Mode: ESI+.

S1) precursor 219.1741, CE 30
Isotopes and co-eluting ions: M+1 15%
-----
55.055  14 C4H7+ (loss of C11H16O)
57.071  17 C4H9+ (loss of C11H14O)
83.050  37 C5H7O+ (loss of C10H16)
83.086  17 C6H11+ (loss of C9H12O)
95.049  29 C6H7O+ (loss of C9H16)
95.086  12 C7H11+ (loss of C8H12O)
105.070  16 C8H9+ (loss of C7H14O)
107.086  9 C8H11+ (loss of C7H12O)
109.101  9 C8H13+ (loss of C7H10O)
119.049  95 C8H7O+ (loss of C7H16)
119.086  15 C9H11+ (loss of C6H12O)
121.101  17 C9H13+ (loss of C6H10O)
135.080  9 C9H11O+ (loss of C6H12)
137.060  15
141.000  29
142.996  11
144.000  18
145.101  12 C11H13+ (loss of C4H10O)
159.080  9
159.117  13 C12H15+ (loss of C3H8O)
161.096  14 C11H13O+ (loss of C4H10)
161.132  20 C12H17+ (loss of C3H6O)
163.112  9 C11H15O+ (loss of C4H8)
173.132  9 C13H17+ (loss of C2H6O)
203.143  69 C14H19O+ (loss of CH4)
204.146  11
217.122  24
219.174  999 C15H23O+ precursor
-----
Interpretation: Composition C15H23O+; not identified further. Confidence 1.00. Eluted at 2.6 min.

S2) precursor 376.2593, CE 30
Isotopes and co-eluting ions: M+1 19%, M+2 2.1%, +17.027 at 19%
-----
57.034  39 C3H5O+
57.071  54 C4H9+
69.034  9 C4H5O+
69.071  21 C5H9+
83.050  13 C5H7O+
95.086  11 C7H11+
97.065  25 C6H9O+
99.044  21 C5H7O2+
105.070  209 C8H9+
106.073  49
109.101  21 C8H13+
113.060  22 C6H9O2+
117.055  46 C5H9O3+
119.049  11 C8H7O+
121.065  65 C8H9O+
121.101  23 C9H13+
123.080  21 C8H11O+
123.117  23
164.930  40
175.015  22
209.128  29 C11H17N2O2+ (loss of C10H17NO)
292.201  30
293.186  50 C16H25N2O3+ (loss of C5H9N)
302.186  84 C17H24N3O2+ (loss of C4H10O)
303.189  11
321.028  64
358.249  20 C21H32N3O2+ (loss of H2O)
376.259  999 C21H34N3O3+ precursor
-----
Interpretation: Best ion formula, uncertain: C21H34N3O3+. Confidence 0.59. Eluted at 2.6 min.

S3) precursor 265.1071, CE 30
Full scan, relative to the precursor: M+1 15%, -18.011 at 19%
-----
57.034  169 C3H5O+
67.055  25
69.034  97 C4H5O+ (loss of C10H12O4)
69.071  14
71.050  27
81.034  49 C5H5O+ (loss of C9H12O4)
83.050  49 C5H7O+ (loss of C9H10O4)
85.029  145 C4H5O2+ (loss of C10H12O3)
87.045  42 C4H7O2+ (loss of C10H10O3)
93.070  30
95.049  36
97.029  27
99.044  24
105.070  30
109.029  23
109.101  13
111.044  22
113.060  50 C6H9O2+ (loss of C8H8O3)
119.049  999 C8H7O+ (loss of C6H10O4)
120.053  13
121.065  145 C8H9O+ (loss of C6H8O4)
127.039  38
129.054  32
129.091  40
131.070  12
137.060  31
145.049  17
265.107  22 C14H17O5+ precursor
-----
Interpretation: Composition C14H17O5+; not identified further. Confidence 0.99. Eluted at 2.6 min.

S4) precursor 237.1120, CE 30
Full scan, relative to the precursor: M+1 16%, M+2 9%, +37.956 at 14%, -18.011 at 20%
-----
57.034  728 C3H5O+ (loss of C10H12O3)
57.071  105 C4H9+ (loss of C9H8O4)
69.034  238 C4H5O+ (loss of C9H12O3)
71.050  78 C4H7O+ (loss of C9H10O3)
73.029  244 C3H5O2+ (loss of C10H12O2)
83.050  76 C5H7O+ (loss of C8H10O3)
93.070  130 C7H9+ (loss of C6H8O4)
95.086  70 C7H11+ (loss of C6H6O4)
99.044  75 C5H7O2+ (loss of C8H10O2)
101.060  68 C5H9O2+ (loss of C8H8O2)
105.070  100 C8H9+ (loss of C5H8O4)
109.101  110 C8H13+ (loss of C5H4O4)
117.055  170 C5H9O3+ (loss of C8H8O)
119.049  999 C8H7O+ (loss of C5H10O3)
120.052  128
121.065  543 C8H9O+ (loss of C5H8O3)
121.101  92 C9H13+ (loss of C4H4O4)
122.068  67
123.080  73 C8H11O+ (loss of C5H6O3)
135.117  65 C10H15+ (loss of C3H2O4)
137.060  70 C8H9O2+ (loss of C5H8O2)
137.096  115 C9H13O+ (loss of C4H4O3)
138.049  73
161.132  59
177.127  71
179.106  160 C11H15O2+ (loss of C2H2O2)
179.143  58
235.169  70
-----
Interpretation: Ion C13H17O4+, likely [M+H]+ of C13H16O4; structure open. Confidence 0.97. Eluted at 2.6 min.

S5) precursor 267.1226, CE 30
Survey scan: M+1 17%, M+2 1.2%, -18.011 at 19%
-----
57.034  40
67.055  30
69.034  46 C4H5O+ (loss of C10H14O4)
71.050  19
83.050  31
85.029  26
85.065  16
87.045  39
93.070  18
95.049  36
109.101  10
113.060  53 C6H9O2+ (loss of C8H10O3)
119.049  999 C8H7O+ (loss of C6H12O4)
120.052  101
121.065  43 C8H9O+ (loss of C6H10O4)
131.070  16
137.060  27
-----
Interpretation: Composition C14H19O5+; not identified further. Likely class: Benzene and substituted derivatives. Confidence 0.99. Eluted at 2.7 min.

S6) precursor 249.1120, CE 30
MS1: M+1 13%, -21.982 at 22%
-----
55.019  26
55.055  29
57.034  39
57.071  24
67.055  72 C5H7+ (loss of C9H10O4)
69.034  73 C4H5O+ (loss of C10H12O3)
69.071  29
71.050  31
83.050  112 C5H7O+ (loss of C9H10O3)
85.065  29
93.070  34
95.049  280 C6H7O+ (loss of C8H10O3)
95.086  28
98.984  65
105.070  62 C8H9+ (loss of C6H8O4)
109.101  52 C8H13+ (loss of C6H4O4)
111.044  85 C6H7O2+ (loss of C8H10O2)
113.060  548 C6H9O2+ (loss of C8H8O2)
114.063  34
119.049  999 C8H7O+ (loss of C6H10O3)
120.053  87
121.065  25
133.101  27
137.060  35
137.096  24
203.143  34
231.137  63
249.112  81 C14H17O4+ precursor
-----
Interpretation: Composition C14H17O4+; not identified further. Confidence 0.99. Eluted at 2.7 min.
Ranked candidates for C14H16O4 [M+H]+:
- Cc1ccc(C2OCC3OC=CC(O)C3O2)cc1 10%
- something else 90%

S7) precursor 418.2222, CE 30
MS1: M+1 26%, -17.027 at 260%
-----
57.034  26
57.071  47 C4H9+
69.034  27
71.050  27
83.050  30
95.086  28
97.065  23
101.060  29
105.070  999 C8H9+
106.073  178
109.101  29
113.060  29
119.049  568 C8H7O+
119.086  316 C9H11+
120.053  78
120.089  167
121.065  309 C8H9O+
123.080  28
123.117  58
129.055  25
135.080  67 C9H11O+
175.015  33
195.138  32
231.078  29
317.114  140
331.130  306
332.133  53
387.193  66
-----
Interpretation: Composition C23H32NO6+; not identified further. This ion alone may not settle the call. Confidence 0.92. Eluted at 2.7 min.

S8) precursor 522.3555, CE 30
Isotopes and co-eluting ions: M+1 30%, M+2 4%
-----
60.082  15
86.097  52 C5H12N+
104.107  151 C5H14NO+
125.000  16
184.073  999 C5H15NO4P+
185.076  53
504.345  13
-----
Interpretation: [M+H]+ of LPC 18:1, C26H52NO7P (rule-based lipid annotation). Eluted at 2.7 min.

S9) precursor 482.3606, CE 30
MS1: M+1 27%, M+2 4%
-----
57.071  11 C4H9+
60.082  26 C3H10N+
71.086  12 C5H11+
75.045  20 C3H7O2+
83.086  10
86.097  103 C5H12N+
100.112  12
104.107  999 C5H14NO+
105.111  55
123.117  11
125.000  49 C2H6O4P+
181.026  19
184.073  162 C5H15NO4P+
240.099  19
339.288  34
340.292  21
480.344  29
482.359  54 C24H53NO6P+ precursor
-----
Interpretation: LPC O-16:0, C24H52NO6P, [M+H]+ (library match). Branching and the place of the chain on the backbone are not determined. Compound class: ether lysophosphatidylcholine. Eluted at 2.7 min.

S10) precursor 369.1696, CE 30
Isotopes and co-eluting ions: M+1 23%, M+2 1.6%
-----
67.055  18
69.034  30
69.071  16
79.055  24
81.034  57 C5H5O+
83.050  18
95.050  25
97.065  68 C6H9O+
101.024  89 C4H5O3+
105.070  999 C8H9+
106.073  77
109.065  16
111.044  30
113.060  31
119.049  809 C8H7O+
120.053  71
121.065  35
123.080  19
123.117  22
131.085  30
135.080  56 C9H11O+
137.059  22
143.085  21
145.101  30
155.085  16
159.080  25
177.088  17
185.096  16
-----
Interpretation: Composition C22H25O5+; not identified further. Confidence 0.94. Eluted at 2.7 min.
Ranked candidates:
- Cc1ccc(C2OC3COC(c4ccc(C)cc4)OC3C(C(O)CO)O2)cc1 as [M+H-H2O]+ 30%
- Cc1ccc(C2OCC3OC4COC(c5ccc(C)cc5)OC4C3O2)cc1 as [M+H]+ (in silico) 4%
- Cc1ccc(C2OCC3OCC4OC(c5ccc(C)cc5)OC4C3O2)cc1 as [M+H]+ (in silico) 4%
- something else 62%

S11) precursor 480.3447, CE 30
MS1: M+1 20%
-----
57.034  13
60.082  31
62.061  20
67.055  22
69.070  12
71.086  12
75.045  12
81.070  37
83.086  32
86.097  165 C5H12N+
95.086  33
104.107  999 C5H14NO+
105.070  41 C8H9+
105.111  23
109.101  12
123.117  28
125.000  61 C2H6O4P+
181.026  86 C5H10O5P+
184.073  195 C5H15NO4P+
202.107  12
240.099  68
331.130  11
339.289  207 C21H39O3+ (loss of C3H12NO3P)
340.293  71
387.192  12
480.344  190 C24H51NO6P+ precursor
-----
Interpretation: Ion C24H51NO6P+, likely [M+H]+ of C24H50NO6P; structure open. Likely class: Glycerophospholipids. Confidence 0.91. Eluted at 2.8 min.

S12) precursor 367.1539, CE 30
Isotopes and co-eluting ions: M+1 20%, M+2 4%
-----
61.029  53 C2H5O2+
67.055  32
69.034  66 C4H5O+
81.034  62 C5H5O+
83.050  44 C5H7O+
95.049  65 C6H7O+
95.086  34
97.065  66 C6H9O+
101.024  382 C4H5O3+
105.070  719 C8H9+
109.101  37
111.044  59 C6H7O2+
113.060  48 C6H9O2+
119.049  999 C8H7O+
123.080  39
123.117  36
131.085  128 C10H11+
135.080  56 C9H11O+
143.086  36
145.101  121 C11H13+
155.085  48 C12H11+
159.080  91 C11H11O+
173.096  49 C12H13O+ (loss of C10H10O4)
185.096  38
201.091  45 C13H13O2+ (loss of C9H10O3)
203.052  81
247.096  37
365.105  56
-----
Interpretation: Formula only (level 4): ion C22H23O5+; adduct uncertain. Eluted at 2.8 min.

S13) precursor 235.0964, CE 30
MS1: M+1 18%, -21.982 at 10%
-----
55.019  67 C3H3O+ (loss of C10H12O3)
57.034  71 C3H5O+ (loss of C10H10O3)
57.071  55 C4H9+ (loss of C9H6O4)
69.034  214 C4H5O+ (loss of C9H10O3)
73.029  39
81.034  202 C5H5O+ (loss of C8H10O3)
85.029  99 C4H5O2+ (loss of C9H10O2)
93.070  93 C7H9+ (loss of C6H6O4)
95.086  65 C7H11+ (loss of C6H4O4)
97.065  92 C6H9O+ (loss of C7H6O3)
99.044  147 C5H7O2+ (loss of C8H8O2)
101.024  89 C4H5O3+ (loss of C9H10O)
105.070  296 C8H9+ (loss of C5H6O4)
107.086  40
118.123  43
119.049  999 C8H7O+ (loss of C5H8O3)
119.086  59 C9H11+ (loss of C4H4O4)
120.052  85
121.065  333 C8H9O+ (loss of C5H6O3)
121.101  63 C9H13+ (loss of C4H2O4)
123.081  39
133.101  41 C10H13+ (loss of C3H2O4)
137.060  68 C8H9O2+ (loss of C5H6O2)
137.096  55 C9H13O+ (loss of C4H2O3)
143.085  138 C11H11+ (loss of C2H4O4)
171.080  82 C12H11O+ (loss of CH2O2 + H2O)
179.106  68 C11H15O2+ (loss of C2O2)
235.096  237 C13H15O4+ precursor
-----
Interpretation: Composition C13H15O4+; not identified further. Confidence 1.00. Eluted at 2.8 min.

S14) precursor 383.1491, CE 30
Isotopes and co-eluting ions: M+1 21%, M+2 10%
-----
69.034  31
83.050  27
85.029  18
93.070  19
97.029  26
105.070  999 C8H9+
109.028  12
109.101  15
111.044  96 C6H7O2+
113.060  13
119.049  550 C8H7O+
120.053  36
121.065  130 C8H9O+
127.039  24
201.091  15
229.086  15
-----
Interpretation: Composition C22H23O6+; not identified further. Confidence 0.98. Eluted at 2.8 min.

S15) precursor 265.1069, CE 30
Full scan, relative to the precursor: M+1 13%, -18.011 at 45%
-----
57.034  87 C3H5O+
67.055  21
69.034  73 C4H5O+ (loss of C10H12O4)
69.071  16
71.050  21
81.034  50 C5H5O+ (loss of C9H12O4)
83.050  40
85.029  63 C4H5O2+ (loss of C10H12O3)
85.065  14
87.045  33
93.070  19
95.050  32
95.086  24
97.029  16
105.070  26
109.101  24
111.044  24
113.060  53 C6H9O2+ (loss of C8H8O3)
119.049  999 C8H7O+ (loss of C6H10O4)
121.065  73 C8H9O+ (loss of C6H8O4)
123.080  15
123.117  13
125.096  13
129.055  28
129.091  14
131.070  14
137.060  26
143.085  12
-----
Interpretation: Composition C14H17O5+; not identified further. Confidence 1.00. Eluted at 2.8 min.

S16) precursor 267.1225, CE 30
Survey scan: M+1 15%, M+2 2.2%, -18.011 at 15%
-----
57.034  38
67.055  30
69.034  33
71.050  19
81.034  10
83.050  27
85.029  11
85.065  11
87.045  37
93.070  16
95.049  37
97.029  13
101.060  11
105.070  17
109.101  13
113.060  58 C6H9O2+ (loss of C8H10O3)
119.049  999 C8H7O+ (loss of C6H12O4)
120.052  94
121.065  50 C8H9O+ (loss of C6H10O4)
131.070  16
135.080  12
137.060  24
143.085  10
-----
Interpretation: Composition C14H19O5+; not identified further. Likely class: Benzene and substituted derivatives. Confidence 0.99. Eluted at 2.8 min.

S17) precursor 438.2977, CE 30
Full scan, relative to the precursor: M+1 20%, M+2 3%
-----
69.034  15
69.046  16
69.071  19
69.970  18
79.109  18
87.044  27
96.008  18
105.070  119 C8H9+
109.101  28
113.060  26
119.049  92 C8H7O+
121.101  22
123.080  18
123.117  25
155.010  61 C3H8O5P+
266.284  999 C18H36N+ (loss of C3H9O6P)
267.287  253
284.294  329 C18H38NO+ (loss of C3H7O5P)
285.297  72
293.085  18
310.175  16
321.119  20
340.241  18
364.260  27
376.176  22
407.146  17
420.287  75 C21H43NO5P+ (loss of H2O)
438.298  66 C21H45NO6P+ precursor
-----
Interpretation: Ion C21H45NO6P+, likely [M+H]+ of C21H44NO6P; structure open. Likely class: Glycerophospholipids. Confidence 0.95. Eluted at 2.9 min.

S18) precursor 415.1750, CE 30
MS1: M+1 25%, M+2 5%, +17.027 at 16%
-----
69.034  14
105.070  999 C8H9+
106.073  89
111.044  15
119.049  60 C8H7O+
119.086  367 C9H11+
120.089  34
121.065  56 C8H9O+
-----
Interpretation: Ion C23H27O7+; neutral C23H26O7, RDBE 11; structure open. Eluted at 2.9 min.

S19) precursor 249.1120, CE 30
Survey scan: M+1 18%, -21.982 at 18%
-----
55.055  52 C4H7+ (loss of C10H10O4)
57.034  56 C3H5O+ (loss of C11H12O3)
67.055  84 C5H7+ (loss of C9H10O4)
69.034  127 C4H5O+ (loss of C10H12O3)
69.071  30
71.050  45 C4H7O+ (loss of C10H10O3)
83.050  130 C5H7O+ (loss of C9H10O3)
85.029  47 C4H5O2+ (loss of C10H12O2)
85.065  46 C5H9O+ (loss of C9H8O3)
93.070  40
95.049  245 C6H7O+ (loss of C8H10O3)
95.086  46 C7H11+ (loss of C7H6O4)
105.070  39
107.086  32
109.101  108 C8H13+ (loss of C6H4O4)
111.044  153 C6H7O2+ (loss of C8H10O2)
113.060  524 C6H9O2+ (loss of C8H8O2)
114.063  35
119.049  999 C8H7O+ (loss of C6H10O3)
120.052  91
121.065  64 C8H9O+ (loss of C6H8O3)
121.101  39
123.117  43
135.117  37
137.059  43 C8H9O2+ (loss of C6H8O2)
217.122  86
231.137  38
249.112  101 C14H17O4+ precursor
-----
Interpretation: Composition C14H17O4+; not identified further. Confidence 0.99. Eluted at 2.9 min.
Ranked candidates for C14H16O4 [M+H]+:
- Cc1ccc(C2OCC3OC=CC(O)C3O2)cc1 10%
- something else 90%

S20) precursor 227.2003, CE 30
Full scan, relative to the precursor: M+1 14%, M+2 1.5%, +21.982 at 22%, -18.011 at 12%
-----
57.071  249 C4H9+ (loss of C10H18O2)
69.071  724 C5H9+ (loss of C9H18O2)
81.070  320 C6H9+ (loss of C8H18O2)
83.086  432 C6H11+ (loss of C8H16O2)
85.065  270 C5H9O+ (loss of C9H18O)
93.070  135 C7H9+ (loss of C7H18O2)
95.086  885 C7H11+ (loss of C7H16O2)
97.101  184 C7H13+ (loss of C7H14O2)
99.081  174 C6H11O+ (loss of C8H16O)
100.112  359
107.086  378 C8H11+ (loss of C6H16O2)
109.065  163 C7H9O+ (loss of C7H18O)
109.101  925 C8H13+ (loss of C6H14O2)
111.081  145 C7H11O+ (loss of C7H16O)
111.117  146 C8H15+ (loss of C6H12O2)
119.049  256
121.101  590 C9H13+ (loss of C5H14O2)
123.080  314 C8H11O+ (loss of C6H16O)
123.117  453
135.117  447
139.111  126 C9H15O+ (loss of C5H12O)
141.000  239
149.132  589 C11H17+ (loss of C3H10O2)
151.148  999 C11H19+ (loss of C3H8O2)
152.151  134
167.143  133 C11H19O+ (loss of C3H8O)
169.086  219
191.179  545 C14H23+ (loss of 2 H2O)
-----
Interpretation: Ion C14H27O2+, likely [M+H]+ of C14H26O2; structure open. Confidence 0.93. Eluted at 2.9 min.

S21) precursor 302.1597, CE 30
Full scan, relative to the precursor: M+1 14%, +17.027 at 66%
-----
55.055  119 C4H7+
56.050  114 C3H6N+
56.063  67
57.071  44 C4H9+
60.045  45 C2H6NO+
67.055  34
69.070  52 C5H9+
81.070  83 C6H9+
82.078  88
83.050  441 C5H7O+
83.086  70 C6H11+
84.045  218 C4H6NO+
85.048  15
85.065  32
86.061  95 C4H8NO+
93.070  16
95.086  49 C7H11+
107.086  89 C8H11+ (loss of C6H13NO6)
109.101  58 C8H13+ (loss of C6H11NO6)
115.039  87 C5H7O3+ (loss of C9H17NO3)
119.049  55 C8H7O+ (loss of C6H17NO5)
121.101  15
122.109  78
123.117  999
124.120  104
125.096  108 C8H13O+ (loss of C6H11NO5)
282.278  41
284.294  80
-----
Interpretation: Composition C14H24NO6+; not identified further. Confidence 0.96. Eluted at 2.9 min.

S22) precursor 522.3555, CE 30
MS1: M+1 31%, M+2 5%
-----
60.082  14
86.097  52 C5H12N+
104.107  155 C5H14NO+
125.000  16
184.073  999 C5H15NO4P+
185.076  48
504.345  12
-----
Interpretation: Lipid: LPC 18:1 (C26H52NO7P, [M+H]+). Eluted at 2.9 min.

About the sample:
Sample origin: Cricetulus griseus
Instrument: Thermo Q Exactive Orbitrap
Extract: acidified chloroform/methanol (1:2)
Material: Golgi membrane from CHO cells
Sample: chromatography: Reversed phase; ACQUITY BEH C8 column (2.1 × 100 mm, 1.7 µm); Golgi membrane sample
Project: Analysis of short chain phosphatidylcholine (PC) on the Golgi membrane
Accession: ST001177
